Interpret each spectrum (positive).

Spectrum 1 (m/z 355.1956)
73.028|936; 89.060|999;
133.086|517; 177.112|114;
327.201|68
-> The ion is C15H31O9+. Class: Carboxylic acids and derivatives. RT = 2.8 min.
Peaks:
73.028 = C3H5O2+
89.060 = C4H9O2+
327.201 = C14H31O8+ (loss of CO)

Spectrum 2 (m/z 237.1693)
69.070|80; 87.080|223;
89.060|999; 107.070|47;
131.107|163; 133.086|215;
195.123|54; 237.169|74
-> The ion is C11H25O5+. Class: Organooxygen compounds. RT = 3.1 min.
Peaks:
69.070 = C5H9+ (loss of C6H16O5)
87.080 = C5H11O+ (loss of C6H14O4)
89.060 = C4H9O2+ (loss of C7H16O3)
107.070 = C4H11O3+ (loss of C7H14O2)
131.107 = C7H15O2+ (loss of C4H10O3)
195.123 = C8H19O5+ (loss of C3H6)
237.169 = C11H25O5+ (precursor)

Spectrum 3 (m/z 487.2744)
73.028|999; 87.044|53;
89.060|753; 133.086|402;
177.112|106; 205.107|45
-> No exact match. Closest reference: undecaethylene glycol, OCCOCCOCCOCCOCCOCCOCCOCCOCCOCCOCCO ([M+H]+ 503.3062), shifted by -16.0313 (-CH4). That gives C21H42O12 ([M+H]+). The formula is firmer than the structure. RT = 3.3 min.
Peaks:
73.028 = C3H5O2+
87.044 = C4H7O2+
89.060 = C4H9O2+
205.107 = C9H17O5+

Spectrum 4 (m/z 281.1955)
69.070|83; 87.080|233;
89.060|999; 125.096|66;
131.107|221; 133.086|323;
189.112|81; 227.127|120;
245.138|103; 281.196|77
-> Level 3: related to the [M+H]+ ion of Tetraethyleneglycol monobutyl ether, CCCCOCCOCCOCCOCCO, with +CH2O (+30.0106 Da). Likely C13H28O6, observed as [M+H]+. Treat the relationship as a lead only. RT = 3.4 min.
Peaks:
87.080 = C5H11O+ (loss of C8H18O5)
89.060 = C4H9O2+ (loss of C9H20O4)
131.107 = C7H15O2+ (loss of C6H14O4)
281.196 = C13H29O6+ (precursor)

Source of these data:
Source given for the study: built environment
MS platform: Q Exactive
This injection: method: C18 positive ESI Q Exactive Plus; surface location: building_door_handle; extract: 50% ethanol; material: metal surface swab; setting: research building
Dataset: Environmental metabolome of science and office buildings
Keywords: built environment
